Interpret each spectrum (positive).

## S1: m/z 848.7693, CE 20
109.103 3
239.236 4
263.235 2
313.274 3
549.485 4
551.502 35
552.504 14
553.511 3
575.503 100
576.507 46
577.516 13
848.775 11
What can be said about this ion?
triacylglycerol; TG 50:2; C53H98O6; [M+NH4]+. Retention 8.5 min.
Assigned peaks: m/z 239.236 C16H31O+; m/z 551.502 C35H67O4+; m/z 575.503 C37H67O4+; m/z 577.516 C37H69O4+; m/z 848.775 C53H102NO6+ precursor

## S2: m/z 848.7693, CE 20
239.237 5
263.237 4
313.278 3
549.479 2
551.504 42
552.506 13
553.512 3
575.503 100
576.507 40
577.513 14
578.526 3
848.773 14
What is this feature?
[M+NH4]+ of TG 50:2, C53H98O6 (rule-based lipid annotation). Retention 8.5 min.
Assigned peaks: m/z 239.237 C16H31O+; m/z 263.237 C18H31O+; m/z 551.504 C35H67O4+; m/z 575.503 C37H67O4+; m/z 848.773 C53H102NO6+ precursor

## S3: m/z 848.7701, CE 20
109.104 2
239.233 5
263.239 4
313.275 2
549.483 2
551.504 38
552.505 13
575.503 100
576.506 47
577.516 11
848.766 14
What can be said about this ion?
triacylglycerol; TG 50:2; C53H98O6; [M+NH4]+. Retention 8.5 min.
Assigned peaks: m/z 263.239 C18H31O+; m/z 551.504 C35H67O4+; m/z 575.503 C37H67O4+; m/z 577.516 C37H69O4+; m/z 848.766 C53H102NO6+ precursor

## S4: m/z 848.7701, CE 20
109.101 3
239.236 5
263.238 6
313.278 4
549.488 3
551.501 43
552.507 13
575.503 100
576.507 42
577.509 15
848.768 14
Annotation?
Lipid: TG 50:2 (C53H98O6, [M+NH4]+). Sum composition; the individual chains are not resolved. Retention 8.5 min.
Assigned peaks: m/z 239.236 C16H31O+; m/z 263.238 C18H31O+; m/z 551.501 C35H67O4+; m/z 575.503 C37H67O4+; m/z 848.768 C53H102NO6+ precursor

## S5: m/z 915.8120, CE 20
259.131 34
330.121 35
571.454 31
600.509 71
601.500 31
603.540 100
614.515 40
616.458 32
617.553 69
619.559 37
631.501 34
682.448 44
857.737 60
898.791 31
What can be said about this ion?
Composition C57H107N2O6+; not identified further. This ion alone may not settle the call. Retention 8.5 min.
Assigned peaks: m/z 259.131 C16H19O3+; m/z 614.515 C39H68NO4+; m/z 617.553 C40H73O4+; m/z 619.559 C35H75N2O6+; m/z 631.501 C38H67N2O5+; m/z 857.737 C53H97N2O6+; m/z 898.791 C57H104NO6+

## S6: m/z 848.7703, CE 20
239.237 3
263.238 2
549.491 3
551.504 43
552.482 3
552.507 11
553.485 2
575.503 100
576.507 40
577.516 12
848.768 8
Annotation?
Level 3: TG 50:2 | C53H98O6 | [M+NH4]+. Retention 8.5 min.
Assigned peaks: m/z 551.504 C35H67O4+; m/z 575.503 C37H67O4+; m/z 577.516 C37H69O4+; m/z 848.768 C53H102NO6+ precursor

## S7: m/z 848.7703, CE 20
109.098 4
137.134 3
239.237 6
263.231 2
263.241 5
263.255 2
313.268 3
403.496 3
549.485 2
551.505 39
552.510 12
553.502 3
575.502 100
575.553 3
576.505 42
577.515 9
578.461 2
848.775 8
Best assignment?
Lipid: TG 50:2 (C53H98O6, [M+NH4]+). Retention 8.5 min.
Assigned peaks: m/z 239.237 C16H31O+; m/z 551.505 C35H67O4+; m/z 575.502 C37H67O4+; m/z 848.775 C53H102NO6+ precursor

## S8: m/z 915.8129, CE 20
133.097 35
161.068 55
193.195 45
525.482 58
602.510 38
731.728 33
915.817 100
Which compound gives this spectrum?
Composition C57H107N2O6+; not identified further. This ion alone may not settle the call. Retention 8.6 min.
Assigned peaks: m/z 133.097 C5H13N2O2+; m/z 193.195 C14H25+; m/z 525.482 C35H61N2O+; m/z 731.728 C49H95O3+; m/z 915.817 C57H107N2O6+ precursor

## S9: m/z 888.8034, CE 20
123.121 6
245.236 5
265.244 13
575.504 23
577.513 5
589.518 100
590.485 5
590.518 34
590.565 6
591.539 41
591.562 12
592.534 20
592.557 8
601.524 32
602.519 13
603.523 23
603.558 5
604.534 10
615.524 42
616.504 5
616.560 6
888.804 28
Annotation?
Composition C56H106NO6+; not identified further. Retention 8.7 min.
Assigned peaks: m/z 575.504 C37H67O4+; m/z 589.518 C38H69O4+; m/z 590.518 C37H68NO4+; m/z 603.523 C38H69NO4+•; m/z 603.558 C36H75O6+; m/z 615.524 C39H69NO4+•; m/z 888.804 C56H106NO6+ precursor

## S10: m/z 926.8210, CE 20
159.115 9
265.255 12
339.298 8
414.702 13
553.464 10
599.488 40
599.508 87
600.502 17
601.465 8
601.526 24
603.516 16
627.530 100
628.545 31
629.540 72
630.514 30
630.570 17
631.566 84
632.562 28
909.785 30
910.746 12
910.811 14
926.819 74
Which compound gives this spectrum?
Composition C59H108NO6+; not identified further. Likely class: Glycerolipids. Retention 8.7 min.
Assigned peaks: m/z 553.464 C37H61O3+; m/z 599.488 C38H65NO4+•; m/z 600.502 C38H66NO4+; m/z 627.530 C41H71O4+; m/z 628.545 C41H72O4+•; m/z 629.540 C40H71NO4+•; m/z 630.570 C37H76NO6+; m/z 631.566 C41H75O4+; m/z 632.562 C40H74NO4+; m/z 909.785 C59H105O6+; m/z 926.819 C59H108NO6+ precursor

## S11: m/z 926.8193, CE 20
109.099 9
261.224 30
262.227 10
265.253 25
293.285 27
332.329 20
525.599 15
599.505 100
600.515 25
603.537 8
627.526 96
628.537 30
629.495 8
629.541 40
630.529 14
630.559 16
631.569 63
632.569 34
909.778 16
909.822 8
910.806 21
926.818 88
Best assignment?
Composition C59H108NO6+; not identified further. Retention 8.7 min.
Assigned peaks: m/z 265.253 C18H33O+; m/z 293.285 C20H37O+; m/z 599.505 C39H67O4+; m/z 600.515 C39H68O4+•; m/z 603.537 C39H71O4+; m/z 627.526 C40H69NO4+•; m/z 629.541 C40H71NO4+•; m/z 630.559 C41H74O4+•; m/z 631.569 C41H75O4+; m/z 926.818 C59H108NO6+ precursor

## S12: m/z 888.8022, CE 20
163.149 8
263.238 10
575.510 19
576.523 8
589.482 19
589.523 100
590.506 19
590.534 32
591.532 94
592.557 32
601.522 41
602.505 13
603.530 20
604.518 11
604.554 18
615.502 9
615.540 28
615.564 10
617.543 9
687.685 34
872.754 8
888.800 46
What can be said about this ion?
Composition C56H106NO6+; not identified further. Retention 8.7 min.
Assigned peaks: m/z 163.149 C12H19+; m/z 263.238 C18H31O+; m/z 576.523 C33H70NO6+; m/z 589.482 C37H65O5+; m/z 589.523 C38H69O4+; m/z 590.534 C34H72NO6+; m/z 591.532 C38H71O4+; m/z 601.522 C39H69O4+; m/z 604.554 C35H74NO6+; m/z 888.800 C56H106NO6+ precursor

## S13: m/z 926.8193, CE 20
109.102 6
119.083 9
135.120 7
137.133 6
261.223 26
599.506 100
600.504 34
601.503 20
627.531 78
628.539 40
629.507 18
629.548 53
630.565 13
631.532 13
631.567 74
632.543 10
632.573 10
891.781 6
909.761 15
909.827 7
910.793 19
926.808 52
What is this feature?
Composition C59H108NO6+; not identified further. Likely class: Glycerolipids. Retention 8.7 min.
Assigned peaks: m/z 109.102 C8H13+; m/z 137.133 C10H17+; m/z 261.223 C18H29O+; m/z 599.506 C39H67O4+; m/z 601.503 C38H67NO4+•; m/z 627.531 C41H71O4+; m/z 628.539 C41H72O4+•; m/z 629.548 C41H73O4+; m/z 630.565 C37H76NO6+; m/z 631.532 C40H71O5+; m/z 631.567 C41H75O4+; m/z 891.781 C59H103O5+; m/z 910.793 C59H106O6+•; m/z 926.808 C59H108NO6+ precursor

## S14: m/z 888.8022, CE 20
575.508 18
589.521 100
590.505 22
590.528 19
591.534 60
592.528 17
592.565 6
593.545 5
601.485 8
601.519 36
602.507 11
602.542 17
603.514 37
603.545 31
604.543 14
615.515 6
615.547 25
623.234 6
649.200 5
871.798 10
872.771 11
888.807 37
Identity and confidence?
Composition C56H106NO6+; not identified further. Likely class: Glycerolipids. Retention 8.7 min.
Assigned peaks: m/z 589.521 C38H69O4+; m/z 590.528 C38H70O4+•; m/z 591.534 C38H71O4+; m/z 592.528 C37H70NO4+; m/z 592.565 C38H74NO3+; m/z 601.519 C39H69O4+; m/z 604.543 C39H72O4+•; m/z 872.771 C55H102NO6+; m/z 888.807 C56H106NO6+ precursor

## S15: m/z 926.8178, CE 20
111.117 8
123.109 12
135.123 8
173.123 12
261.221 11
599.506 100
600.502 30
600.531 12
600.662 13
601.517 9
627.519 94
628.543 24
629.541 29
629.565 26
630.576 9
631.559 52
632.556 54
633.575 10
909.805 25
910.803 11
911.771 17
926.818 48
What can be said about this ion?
Composition C59H108NO6+; not identified further. Likely class: Glycerolipids. Retention 8.7 min.
Assigned peaks: m/z 111.117 C8H15+; m/z 261.221 C18H29O+; m/z 599.506 C39H67O4+; m/z 600.502 C38H66NO4+; m/z 601.517 C39H69O4+; m/z 627.519 C40H69NO4+•; m/z 628.543 C41H72O4+•; m/z 629.541 C40H71NO4+•; m/z 910.803 C59H106O6+•; m/z 926.818 C59H108NO6+ precursor

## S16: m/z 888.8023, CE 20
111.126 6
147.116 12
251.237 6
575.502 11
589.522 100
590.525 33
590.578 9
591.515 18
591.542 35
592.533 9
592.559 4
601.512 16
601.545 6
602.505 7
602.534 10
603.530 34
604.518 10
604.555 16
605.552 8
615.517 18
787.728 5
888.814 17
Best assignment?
triacylglycerol; TG 53:3; C56H102O6; [M+NH4]+. Retention 8.7 min.
Assigned peaks: m/z 251.237 C17H31O+; m/z 575.502 C37H67O4+; m/z 589.522 C38H69O4+; m/z 592.533 C37H70NO4+; m/z 602.534 C35H72NO6+; m/z 604.555 C35H74NO6+; m/z 605.552 C39H73O4+; m/z 787.728 C55H95O2+

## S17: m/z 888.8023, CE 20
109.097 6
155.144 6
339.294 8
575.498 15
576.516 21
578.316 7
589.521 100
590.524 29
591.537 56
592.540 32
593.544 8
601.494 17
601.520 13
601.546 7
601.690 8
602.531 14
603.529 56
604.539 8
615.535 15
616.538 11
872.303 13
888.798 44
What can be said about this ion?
[M+NH4]+ of TG 53:3, C56H102O6 (rule-based lipid annotation). Retention 8.7 min.
Assigned peaks: m/z 155.144 C10H19O+; m/z 589.521 C38H69O4+; m/z 591.537 C38H71O4+; m/z 601.520 C39H69O4+; m/z 602.531 C39H70O4+•; m/z 615.535 C40H71O4+; m/z 888.798 C56H106NO6+ precursor

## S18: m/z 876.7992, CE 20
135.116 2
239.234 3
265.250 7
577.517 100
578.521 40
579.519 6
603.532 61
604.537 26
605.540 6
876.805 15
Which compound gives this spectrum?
Lipid: TG 52:2 (C55H102O6, [M+NH4]+). Sum composition; the individual chains are not resolved. Retention 8.8 min.
Assigned peaks: m/z 577.517 C37H69O4+; m/z 603.532 C39H71O4+; m/z 876.805 C55H106NO6+ precursor

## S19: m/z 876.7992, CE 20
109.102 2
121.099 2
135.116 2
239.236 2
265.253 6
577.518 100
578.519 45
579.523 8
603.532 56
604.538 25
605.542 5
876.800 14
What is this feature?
triacylglycerol; TG 52:2; C55H102O6; [M+NH4]+. Sum composition; the individual chains are not resolved. Retention 8.8 min.
Assigned peaks: m/z 265.253 C18H33O+; m/z 577.518 C37H69O4+; m/z 603.532 C39H71O4+; m/z 876.800 C55H106NO6+ precursor

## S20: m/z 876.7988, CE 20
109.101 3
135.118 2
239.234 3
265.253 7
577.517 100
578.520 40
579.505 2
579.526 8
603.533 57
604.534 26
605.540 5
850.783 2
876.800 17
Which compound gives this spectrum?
Composition C55H106NO6+; not identified further. Likely class: Glycerolipids. Retention 8.8 min.
Assigned peaks: m/z 265.253 C18H33O+; m/z 577.517 C37H69O4+; m/z 603.533 C39H71O4+; m/z 876.800 C55H106NO6+ precursor

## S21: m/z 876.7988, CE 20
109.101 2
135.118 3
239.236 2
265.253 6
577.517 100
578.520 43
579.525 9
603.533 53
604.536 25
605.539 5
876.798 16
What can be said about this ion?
[M+NH4]+ of TG 52:2, C55H102O6 (rule-based lipid annotation). Retention 8.8 min.
Assigned peaks: m/z 265.253 C18H33O+; m/z 577.517 C37H69O4+; m/z 603.533 C39H71O4+; m/z 876.798 C55H106NO6+ precursor

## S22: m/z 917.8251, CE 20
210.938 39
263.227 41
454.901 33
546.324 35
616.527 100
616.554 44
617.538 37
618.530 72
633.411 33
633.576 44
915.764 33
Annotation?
Composition C57H109N2O6+; not identified further. This ion alone may not settle the call. Retention 8.8 min.
Assigned peaks: m/z 616.527 C39H70NO4+; m/z 617.538 C39H71NO4+•; m/z 618.530 C38H70N2O4+•; m/z 633.576 C36H77N2O6+

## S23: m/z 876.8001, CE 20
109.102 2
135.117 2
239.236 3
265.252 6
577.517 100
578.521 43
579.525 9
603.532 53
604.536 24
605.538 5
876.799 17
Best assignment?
Level 3: TG 52:2 | C55H102O6 | [M+NH4]+. Retention 8.8 min.
Assigned peaks: m/z 265.252 C18H33O+; m/z 577.517 C37H69O4+; m/z 603.532 C39H71O4+; m/z 876.799 C55H106NO6+ precursor

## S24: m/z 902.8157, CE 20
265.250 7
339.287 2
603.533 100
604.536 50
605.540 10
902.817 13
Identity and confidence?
Level 3: TG 54:3 | C57H104O6 | [M+NH4]+. Retention 8.8 min.
Assigned peaks: m/z 603.533 C39H71O4+; m/z 902.817 C57H108NO6+ precursor

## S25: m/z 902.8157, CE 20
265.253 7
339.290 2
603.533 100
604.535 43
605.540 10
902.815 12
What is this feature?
Level 3: TG 54:3 | C57H104O6 | [M+NH4]+. Retention 8.9 min.
Assigned peaks: m/z 265.253 C18H33O+; m/z 603.533 C39H71O4+; m/z 902.815 C57H108NO6+ precursor

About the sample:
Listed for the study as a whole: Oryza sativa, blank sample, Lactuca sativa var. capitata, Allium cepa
Acquired on: Waters Xevo G2 Q-Tof
Sample: tissue: fruit storage parenchyma(fruit flesh); organism: Cucurbita maxima
Dataset: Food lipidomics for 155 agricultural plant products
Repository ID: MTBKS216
